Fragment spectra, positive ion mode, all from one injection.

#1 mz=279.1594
{"peaks": [[279.1569, 40, "precursor"], [149.0237, 999, "C8H5O3+"]]}
Which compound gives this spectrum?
Ion C16H23O4+, likely [M+H]+ of C16H22O4; structure open. (p = 0.95). Elutes at 32.9 min.
Ranked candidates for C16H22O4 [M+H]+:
- Diisobutyl phthalate, CC(C)COC(=O)c1ccccc1C(=O)OCC(C)C (0.15)
- Dibutyl phthalate, CCCCOC(=O)c1ccccc1C(=O)OCCCC (0.06)
- Octyl hydrogen phthalate, CCCCCCCCOC(=O)c1ccccc1C(=O)O (0.06)
- other (0.73)

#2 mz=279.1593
{"peaks": [[149.0237, 999, "C8H5O3+"]]}
Which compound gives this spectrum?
Ion C16H23O4+, likely [M+H]+ of C16H22O4; structure open. (p = 0.95). Elutes at 33.4 min.
Ranked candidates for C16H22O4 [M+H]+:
- Octyl hydrogen phthalate, CCCCCCCCOC(=O)c1ccccc1C(=O)O (0.15)
- Diisobutyl phthalate, CC(C)COC(=O)c1ccccc1C(=O)OCC(C)C (0.06)
- Dibutyl phthalate, CCCCOC(=O)c1ccccc1C(=O)OCCCC (0.06)
- other (0.73)

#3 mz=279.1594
{"peaks": [[279.1577, 34, "precursor"], [149.0237, 999, "C8H5O3+"]]}
Annotation?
Ion C16H23O4+, likely [M+H]+ of C16H22O4; structure open. (p = 0.95). Elutes at 33.1 min.
Ranked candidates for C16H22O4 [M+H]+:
- Diisobutyl phthalate, CC(C)COC(=O)c1ccccc1C(=O)OCC(C)C (0.15)
- Octyl hydrogen phthalate, CCCCCCCCOC(=O)c1ccccc1C(=O)O (0.06)
- Dibutyl phthalate, CCCCOC(=O)c1ccccc1C(=O)OCCCC (0.06)
- other (0.73)

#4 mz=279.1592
{"peaks": [[279.1555, 30], [149.0237, 999, "C8H5O3+"]]}
What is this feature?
Ion C16H23O4+, likely [M+H]+ of C16H22O4; structure open. Class: Benzene and substituted derivatives. (p = 0.95). Elutes at 33.2 min.
Ranked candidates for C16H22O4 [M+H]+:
- Octyl hydrogen phthalate, CCCCCCCCOC(=O)c1ccccc1C(=O)O (0.15)
- Diisobutyl phthalate, CC(C)COC(=O)c1ccccc1C(=O)OCC(C)C (0.06)
- Dibutyl phthalate, CCCCOC(=O)c1ccccc1C(=O)OCCCC (0.06)
- other (0.73)

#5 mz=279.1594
{"peaks": [[279.1552, 41], [149.0235, 999, "C8H5O3+"]]}
Best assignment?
Ion C16H23O4+, likely [M+H]+ of C16H22O4; structure open. Class: Benzene and substituted derivatives. (p = 0.93). Elutes at 33.6 min.
Ranked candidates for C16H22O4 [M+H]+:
- Octyl hydrogen phthalate, CCCCCCCCOC(=O)c1ccccc1C(=O)O (0.15)
- Diisobutyl phthalate, CC(C)COC(=O)c1ccccc1C(=O)OCC(C)C (0.06)
- Dibutyl phthalate, CCCCOC(=O)c1ccccc1C(=O)OCCCC (0.06)
- other (0.73)

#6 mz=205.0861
{"peaks": [[188.2357, 48], [187.1503, 179], [177.1952, 150], [164.0681, 243], [163.0330, 119], [161.1179, 23], [159.1678, 35], [149.0229, 999, "C8H5O3+"], [146.9847, 74], [145.0208, 56], [144.1630, 26]]}
What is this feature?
Composition C12H13O3+; not identified further. (p = 0.91). Elutes at 33.6 min.

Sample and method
Acquired on: LTQ Velos ETD
Study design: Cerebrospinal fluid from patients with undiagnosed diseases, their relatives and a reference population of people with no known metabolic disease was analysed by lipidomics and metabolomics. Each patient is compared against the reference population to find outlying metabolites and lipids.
Method: LC-MS/MS lipidomics, positive mode
Run type: blank
Project: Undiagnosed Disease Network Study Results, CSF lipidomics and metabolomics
